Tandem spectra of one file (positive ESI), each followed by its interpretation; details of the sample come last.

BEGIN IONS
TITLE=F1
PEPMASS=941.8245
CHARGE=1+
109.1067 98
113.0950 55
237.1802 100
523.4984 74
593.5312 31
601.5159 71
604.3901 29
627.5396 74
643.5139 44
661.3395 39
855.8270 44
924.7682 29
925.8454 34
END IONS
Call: The ion is C59H109N2O6+. This ion alone may not settle the call. Estimated probability 0.94. It comes off at 9.0 min. Energy setting: 20.
Assigned peaks: m/z 237.1802 C10H25N2O4+; m/z 523.4984 C36H63N2+; m/z 593.5312 C41H69O2+; m/z 643.5139 C40H69NO5+•; m/z 855.8270 C56H107N2O3+ loss of C3H2O3

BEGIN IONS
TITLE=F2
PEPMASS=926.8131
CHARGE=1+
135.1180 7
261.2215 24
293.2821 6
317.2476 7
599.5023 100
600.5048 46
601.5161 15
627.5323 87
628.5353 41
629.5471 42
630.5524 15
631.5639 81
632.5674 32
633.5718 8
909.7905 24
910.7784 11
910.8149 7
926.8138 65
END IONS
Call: [M+NH4]+ of TG 56:5, C59H104O6 (rule-based lipid annotation). It comes off at 9.0 min. Energy setting: 20.
Assigned peaks: m/z 261.2215 C18H29O+; m/z 317.2476 C21H33O2+; m/z 599.5023 C39H67O4+; m/z 601.5161 C39H69O4+; m/z 627.5323 C41H71O4+; m/z 629.5471 C41H73O4+; m/z 631.5639 C41H75O4+; m/z 909.7905 C59H105O6+ loss of NH3; m/z 926.8138 C59H108NO6+ precursor

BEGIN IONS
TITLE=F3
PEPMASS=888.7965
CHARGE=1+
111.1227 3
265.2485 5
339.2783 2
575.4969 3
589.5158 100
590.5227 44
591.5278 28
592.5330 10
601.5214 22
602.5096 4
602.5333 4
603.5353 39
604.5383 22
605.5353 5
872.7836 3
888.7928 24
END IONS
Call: Level 3: TG 53:3 | C56H102O6 | [M+NH4]+. It comes off at 9.0 min. Energy setting: 20.
Assigned peaks: m/z 589.5158 C38H69O4+; m/z 601.5214 C39H69O4+; m/z 602.5333 C35H72NO6+; m/z 603.5353 C39H71O4+; m/z 888.7928 C56H106NO6+ precursor

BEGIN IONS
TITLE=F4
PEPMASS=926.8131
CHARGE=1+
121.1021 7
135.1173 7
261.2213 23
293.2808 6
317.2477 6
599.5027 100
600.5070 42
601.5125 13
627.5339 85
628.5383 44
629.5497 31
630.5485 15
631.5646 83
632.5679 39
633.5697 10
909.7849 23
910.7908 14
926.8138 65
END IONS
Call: Level 3: TG 56:5 | C59H104O6 | [M+NH4]+. Only the total of carbons and double bonds is known. It comes off at 9.1 min. Energy setting: 20.
Assigned peaks: m/z 121.1021 C9H13+; m/z 135.1173 C10H15+; m/z 261.2213 C18H29O+; m/z 317.2477 C21H33O2+; m/z 599.5027 C39H67O4+; m/z 627.5339 C41H71O4+; m/z 629.5497 C41H73O4+; m/z 630.5485 C40H72NO4+; m/z 631.5646 C41H75O4+; m/z 910.7908 C58H104NO6+ loss of CH4; m/z 926.8138 C59H108NO6+ precursor

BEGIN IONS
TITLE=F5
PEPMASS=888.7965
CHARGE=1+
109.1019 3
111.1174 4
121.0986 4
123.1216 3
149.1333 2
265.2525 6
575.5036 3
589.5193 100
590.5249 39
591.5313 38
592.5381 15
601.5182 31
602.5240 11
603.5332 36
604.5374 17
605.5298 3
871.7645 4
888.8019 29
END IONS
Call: [M+NH4]+ of TG 53:3, C56H102O6 (rule-based lipid annotation). Sum composition; the individual chains are not resolved. It comes off at 9.1 min. Energy setting: 20.
Assigned peaks: m/z 265.2525 C18H33O+; m/z 589.5193 C38H69O4+; m/z 591.5313 C38H71O4+; m/z 601.5182 C39H69O4+; m/z 603.5332 C39H71O4+; m/z 888.8019 C56H106NO6+ precursor

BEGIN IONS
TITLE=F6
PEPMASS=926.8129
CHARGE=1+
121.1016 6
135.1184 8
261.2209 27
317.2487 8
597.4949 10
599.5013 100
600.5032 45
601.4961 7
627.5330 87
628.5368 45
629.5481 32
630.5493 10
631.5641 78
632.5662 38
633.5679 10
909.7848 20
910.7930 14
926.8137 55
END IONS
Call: Lipid: TG 56:5 (C59H104O6, [M+NH4]+). Only the total of carbons and double bonds is known. It comes off at 9.1 min. Energy setting: 20.
Assigned peaks: m/z 121.1016 C9H13+; m/z 261.2209 C18H29O+; m/z 317.2487 C21H33O2+; m/z 599.5013 C39H67O4+; m/z 627.5330 C41H71O4+; m/z 629.5481 C41H73O4+; m/z 631.5641 C41H75O4+; m/z 910.7930 C59H106O6+•; m/z 926.8137 C59H108NO6+ precursor

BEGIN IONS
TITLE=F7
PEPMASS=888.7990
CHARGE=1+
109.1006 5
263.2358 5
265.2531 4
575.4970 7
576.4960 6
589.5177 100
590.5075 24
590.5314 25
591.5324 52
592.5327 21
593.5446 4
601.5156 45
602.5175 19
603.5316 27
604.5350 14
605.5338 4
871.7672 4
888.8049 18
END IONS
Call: The ion is C56H106NO6+. Class: Glycerolipids. Estimated probability 1.00. It comes off at 9.1 min. Energy setting: 20.
Assigned peaks: m/z 109.1006 C8H13+; m/z 263.2358 C18H31O+; m/z 265.2531 C18H33O+; m/z 576.4960 C36H66NO4+; m/z 589.5177 C38H69O4+; m/z 591.5324 C38H71O4+; m/z 592.5327 C37H70NO4+; m/z 601.5156 C39H69O4+; m/z 603.5316 C39H71O4+; m/z 888.8049 C56H106NO6+ precursor

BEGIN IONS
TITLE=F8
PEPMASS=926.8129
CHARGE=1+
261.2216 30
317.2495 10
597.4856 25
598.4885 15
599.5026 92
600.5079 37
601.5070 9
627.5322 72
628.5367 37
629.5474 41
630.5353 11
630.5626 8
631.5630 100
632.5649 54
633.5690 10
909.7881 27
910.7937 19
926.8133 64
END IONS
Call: The ion is C59H108NO6+. Class: Glycerolipids. Estimated probability 1.00. It comes off at 9.1 min. Energy setting: 20.
Assigned peaks: m/z 261.2216 C18H29O+; m/z 317.2495 C21H33O2+; m/z 597.4856 C39H65O4+; m/z 599.5026 C39H67O4+; m/z 627.5322 C41H71O4+; m/z 629.5474 C41H73O4+; m/z 631.5630 C41H75O4+; m/z 632.5649 C40H74NO4+; m/z 909.7881 C59H105O6+ loss of NH3; m/z 910.7937 C59H106O6+•; m/z 926.8133 C59H108NO6+ precursor

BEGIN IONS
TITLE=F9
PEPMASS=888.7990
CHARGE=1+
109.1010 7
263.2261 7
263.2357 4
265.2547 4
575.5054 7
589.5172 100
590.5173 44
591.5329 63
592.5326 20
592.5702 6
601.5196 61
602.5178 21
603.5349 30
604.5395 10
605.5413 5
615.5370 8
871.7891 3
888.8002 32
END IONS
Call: The ion is C56H106NO6+. Class: Glycerolipids. Estimated probability 1.00. It comes off at 9.1 min. Energy setting: 20.
Assigned peaks: m/z 109.1010 C8H13+; m/z 263.2357 C18H31O+; m/z 575.5054 C37H67O4+; m/z 589.5172 C38H69O4+; m/z 590.5173 C37H68NO4+; m/z 591.5329 C38H71O4+; m/z 592.5326 C37H70NO4+; m/z 601.5196 C39H69O4+; m/z 602.5178 C38H68NO4+; m/z 603.5349 C39H71O4+; m/z 615.5370 C40H71O4+; m/z 888.8002 C56H106NO6+ precursor

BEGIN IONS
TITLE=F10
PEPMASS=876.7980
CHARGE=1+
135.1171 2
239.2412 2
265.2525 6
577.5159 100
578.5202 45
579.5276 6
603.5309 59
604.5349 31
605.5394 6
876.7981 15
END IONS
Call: Level 3: TG 52:2 | C55H102O6 | [M+NH4]+. It comes off at 9.1 min. Energy setting: 20.
Assigned peaks: m/z 265.2525 C18H33O+; m/z 577.5159 C37H69O4+; m/z 876.7981 C55H106NO6+ precursor

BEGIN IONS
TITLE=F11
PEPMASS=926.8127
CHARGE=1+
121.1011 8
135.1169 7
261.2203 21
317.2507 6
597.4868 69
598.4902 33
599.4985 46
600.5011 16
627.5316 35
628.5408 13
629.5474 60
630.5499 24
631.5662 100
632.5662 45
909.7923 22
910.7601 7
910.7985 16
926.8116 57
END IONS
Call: triacylglycerol; TG 56:5; C59H104O6; [M+NH4]+. Only the total of carbons and double bonds is known. It comes off at 9.1 min. Energy setting: 20.
Assigned peaks: m/z 121.1011 C9H13+; m/z 135.1169 C10H15+; m/z 261.2203 C18H29O+; m/z 597.4868 C39H65O4+; m/z 627.5316 C41H71O4+; m/z 628.5408 C41H72O4+•; m/z 629.5474 C41H73O4+; m/z 631.5662 C41H75O4+; m/z 909.7923 C59H105O6+ loss of NH3; m/z 910.7985 C59H106O6+•; m/z 926.8116 C59H108NO6+ precursor

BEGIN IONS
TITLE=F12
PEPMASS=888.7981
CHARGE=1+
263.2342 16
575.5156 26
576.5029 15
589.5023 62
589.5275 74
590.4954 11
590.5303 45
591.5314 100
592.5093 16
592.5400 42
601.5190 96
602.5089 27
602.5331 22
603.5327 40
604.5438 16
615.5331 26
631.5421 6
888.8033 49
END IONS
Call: The ion is C56H106NO6+. Class: Glycerolipids. Estimated probability 0.97. It comes off at 9.1 min. Energy setting: 20.
Assigned peaks: m/z 590.5303 C38H70O4+•; m/z 591.5314 C38H71O4+; m/z 592.5093 C37H68O5+•; m/z 601.5190 C39H69O4+; m/z 602.5331 C35H72NO6+; m/z 603.5327 C39H71O4+; m/z 604.5438 C39H72O4+•; m/z 615.5331 C40H71O4+; m/z 888.8033 C56H106NO6+ precursor

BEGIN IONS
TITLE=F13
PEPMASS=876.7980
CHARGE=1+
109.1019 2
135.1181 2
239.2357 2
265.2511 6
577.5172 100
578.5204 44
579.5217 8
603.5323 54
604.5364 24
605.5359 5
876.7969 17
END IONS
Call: [M+NH4]+ of TG 52:2, C55H102O6 (rule-based lipid annotation). Only the total of carbons and double bonds is known. It comes off at 9.1 min. Energy setting: 20.
Assigned peaks: m/z 265.2511 C18H33O+; m/z 577.5172 C37H69O4+; m/z 603.5323 C39H71O4+; m/z 876.7969 C55H106NO6+ precursor

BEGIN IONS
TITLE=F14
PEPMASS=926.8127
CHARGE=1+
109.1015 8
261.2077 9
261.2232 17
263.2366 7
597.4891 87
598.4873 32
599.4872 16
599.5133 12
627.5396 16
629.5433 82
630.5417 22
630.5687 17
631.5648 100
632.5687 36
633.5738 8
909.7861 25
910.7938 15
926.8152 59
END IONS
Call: Ion C59H108NO6+, likely [M+NH4]+ of C59H104O6; structure open. Class: Glycerolipids. Estimated probability 0.97. It comes off at 9.1 min. Energy setting: 20.
Assigned peaks: m/z 109.1015 C8H13+; m/z 261.2077 C14H29O4+; m/z 263.2366 C18H31O+; m/z 597.4891 C39H65O4+; m/z 599.4872 C38H65NO4+•; m/z 630.5687 C37H76NO6+; m/z 631.5648 C41H75O4+; m/z 909.7861 C59H105O6+ loss of NH3; m/z 910.7938 C59H106O6+•; m/z 926.8152 C59H108NO6+ precursor

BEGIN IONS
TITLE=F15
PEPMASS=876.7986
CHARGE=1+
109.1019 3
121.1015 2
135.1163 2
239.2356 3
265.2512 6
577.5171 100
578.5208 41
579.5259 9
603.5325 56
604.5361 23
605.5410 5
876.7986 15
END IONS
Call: [M+NH4]+ of TG 52:2, C55H102O6 (rule-based lipid annotation). Only the total of carbons and double bonds is known. It comes off at 9.1 min. Energy setting: 20.
Assigned peaks: m/z 265.2512 C18H33O+; m/z 577.5171 C37H69O4+; m/z 603.5325 C39H71O4+; m/z 876.7986 C55H106NO6+ precursor

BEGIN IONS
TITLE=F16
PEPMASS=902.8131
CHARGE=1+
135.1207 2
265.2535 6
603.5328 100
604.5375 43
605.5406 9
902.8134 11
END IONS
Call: Level 3: TG 54:3 | C57H104O6 | [M+NH4]+. Only the total of carbons and double bonds is known. It comes off at 9.1 min. Energy setting: 20.
Assigned peaks: m/z 265.2535 C18H33O+; m/z 603.5328 C39H71O4+; m/z 902.8134 C57H108NO6+ precursor

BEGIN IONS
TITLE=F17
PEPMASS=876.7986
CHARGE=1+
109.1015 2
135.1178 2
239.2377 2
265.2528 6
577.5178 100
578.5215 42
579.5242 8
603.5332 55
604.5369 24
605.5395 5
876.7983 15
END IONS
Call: [M+NH4]+ of TG 52:2, C55H102O6 (rule-based lipid annotation). Sum composition; the individual chains are not resolved. It comes off at 9.2 min. Energy setting: 20.
Assigned peaks: m/z 265.2528 C18H33O+; m/z 577.5178 C37H69O4+; m/z 603.5332 C39H71O4+; m/z 876.7983 C55H106NO6+ precursor

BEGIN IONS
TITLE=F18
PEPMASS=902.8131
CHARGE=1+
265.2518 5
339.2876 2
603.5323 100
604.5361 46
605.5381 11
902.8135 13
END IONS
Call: Level 3: TG 54:3 | C57H104O6 | [M+NH4]+. Only the total of carbons and double bonds is known. It comes off at 9.2 min. Energy setting: 20.
Assigned peaks: m/z 265.2518 C18H33O+; m/z 603.5323 C39H71O4+; m/z 902.8135 C57H108NO6+ precursor

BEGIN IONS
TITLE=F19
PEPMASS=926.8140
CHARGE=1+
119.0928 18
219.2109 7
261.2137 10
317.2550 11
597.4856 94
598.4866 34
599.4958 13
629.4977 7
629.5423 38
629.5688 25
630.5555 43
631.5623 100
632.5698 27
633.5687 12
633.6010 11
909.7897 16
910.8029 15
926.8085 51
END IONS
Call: Precursor ion composition C59H108NO6+; no structure assigned. It comes off at 9.2 min. Energy setting: 20.
Assigned peaks: m/z 219.2109 C16H27+; m/z 597.4856 C39H65O4+; m/z 629.5688 C38H77O6+; m/z 630.5555 C41H74O4+•; m/z 631.5623 C41H75O4+; m/z 633.6010 C45H77O+; m/z 909.7897 C59H105O6+ loss of NH3; m/z 910.8029 C59H106O6+•; m/z 926.8085 C59H108NO6+ precursor

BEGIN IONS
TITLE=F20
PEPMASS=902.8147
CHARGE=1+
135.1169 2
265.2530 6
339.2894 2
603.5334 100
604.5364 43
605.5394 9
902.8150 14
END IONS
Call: Level 3: TG 54:3 | C57H104O6 | [M+NH4]+. Only the total of carbons and double bonds is known. It comes off at 9.2 min. Energy setting: 20.
Assigned peaks: m/z 265.2530 C18H33O+; m/z 603.5334 C39H71O4+; m/z 902.8150 C57H108NO6+ precursor

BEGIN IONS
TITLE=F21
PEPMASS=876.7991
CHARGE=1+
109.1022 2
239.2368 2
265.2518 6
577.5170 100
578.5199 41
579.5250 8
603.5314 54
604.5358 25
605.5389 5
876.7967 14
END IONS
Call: Level 3: TG 52:2 | C55H102O6 | [M+NH4]+. It comes off at 9.2 min. Energy setting: 20.
Assigned peaks: m/z 265.2518 C18H33O+; m/z 577.5170 C37H69O4+; m/z 603.5314 C39H71O4+; m/z 876.7967 C55H106NO6+ precursor

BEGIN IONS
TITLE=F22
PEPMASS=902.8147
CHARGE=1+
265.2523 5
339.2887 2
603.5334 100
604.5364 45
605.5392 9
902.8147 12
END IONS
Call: Level 3: TG 54:3 | C57H104O6 | [M+NH4]+. It comes off at 9.2 min. Energy setting: 20.
Assigned peaks: m/z 265.2523 C18H33O+; m/z 603.5334 C39H71O4+; m/z 902.8147 C57H108NO6+ precursor

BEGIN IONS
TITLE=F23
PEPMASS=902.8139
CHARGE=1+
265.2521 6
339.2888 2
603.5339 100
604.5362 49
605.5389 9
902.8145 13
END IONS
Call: Lipid: TG 54:3 (C57H104O6, [M+NH4]+). It comes off at 9.2 min. Energy setting: 20.
Assigned peaks: m/z 265.2521 C18H33O+; m/z 603.5339 C39H71O4+; m/z 902.8145 C57H108NO6+ precursor

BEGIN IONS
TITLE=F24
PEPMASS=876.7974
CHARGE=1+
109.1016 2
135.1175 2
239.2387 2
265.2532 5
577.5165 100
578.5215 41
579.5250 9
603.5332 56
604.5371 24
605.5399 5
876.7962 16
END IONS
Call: Level 3: TG 52:2 | C55H102O6 | [M+NH4]+. Only the total of carbons and double bonds is known. It comes off at 9.2 min. Energy setting: 20.
Assigned peaks: m/z 265.2532 C18H33O+; m/z 577.5165 C37H69O4+; m/z 603.5332 C39H71O4+; m/z 876.7962 C55H106NO6+ precursor

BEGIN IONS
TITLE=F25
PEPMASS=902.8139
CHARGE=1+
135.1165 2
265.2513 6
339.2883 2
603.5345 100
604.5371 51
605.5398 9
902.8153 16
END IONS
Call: [M+NH4]+ of TG 54:3, C57H104O6 (rule-based lipid annotation). It comes off at 9.2 min. Energy setting: 20.
Assigned peaks: m/z 265.2513 C18H33O+; m/z 603.5345 C39H71O4+; m/z 902.8153 C57H108NO6+ precursor

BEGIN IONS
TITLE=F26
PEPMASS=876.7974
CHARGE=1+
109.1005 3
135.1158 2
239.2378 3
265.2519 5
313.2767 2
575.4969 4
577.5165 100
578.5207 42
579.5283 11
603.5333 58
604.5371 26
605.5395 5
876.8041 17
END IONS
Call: [M+NH4]+ of TG 52:2, C55H102O6 (rule-based lipid annotation). Sum composition; the individual chains are not resolved. It comes off at 9.2 min. Energy setting: 20.
Assigned peaks: m/z 265.2519 C18H33O+; m/z 577.5165 C37H69O4+; m/z 603.5333 C39H71O4+; m/z 876.8041 C55H106NO6+ precursor

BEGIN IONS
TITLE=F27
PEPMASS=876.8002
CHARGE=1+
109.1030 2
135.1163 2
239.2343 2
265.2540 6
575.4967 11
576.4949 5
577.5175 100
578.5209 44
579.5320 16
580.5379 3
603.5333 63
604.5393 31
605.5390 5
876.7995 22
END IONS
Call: Level 3: TG 52:2 | C55H102O6 | [M+NH4]+. It comes off at 9.3 min. Energy setting: 20.
Assigned peaks: m/z 265.2540 C18H33O+; m/z 577.5175 C37H69O4+; m/z 579.5320 C37H71O4+; m/z 603.5333 C39H71O4+; m/z 876.7995 C55H106NO6+ precursor

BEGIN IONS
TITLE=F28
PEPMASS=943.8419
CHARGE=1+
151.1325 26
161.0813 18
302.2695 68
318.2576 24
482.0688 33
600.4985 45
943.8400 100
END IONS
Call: The ion is C59H111N2O6+. This ion alone may not settle the call. Estimated probability 0.97. It comes off at 9.3 min. Energy setting: 20.
Assigned peaks: m/z 161.0813 C7H13O4+; m/z 302.2695 C17H36NO3+; m/z 600.4985 C38H66NO4+; m/z 943.8400 C59H111N2O6+ precursor

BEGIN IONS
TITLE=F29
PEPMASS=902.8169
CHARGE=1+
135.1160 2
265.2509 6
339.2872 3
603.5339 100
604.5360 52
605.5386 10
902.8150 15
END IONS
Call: triacylglycerol; TG 54:3; C57H104O6; [M+NH4]+. It comes off at 9.3 min. Energy setting: 20.
Assigned peaks: m/z 603.5339 C39H71O4+; m/z 902.8150 C57H108NO6+ precursor

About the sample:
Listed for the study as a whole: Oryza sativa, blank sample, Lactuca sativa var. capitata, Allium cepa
MS platform: Waters Xevo G2 Q-Tof
Sample metadata: cultivar: Kizakino natane; organism: Brassica napus; tissue: seed
Title: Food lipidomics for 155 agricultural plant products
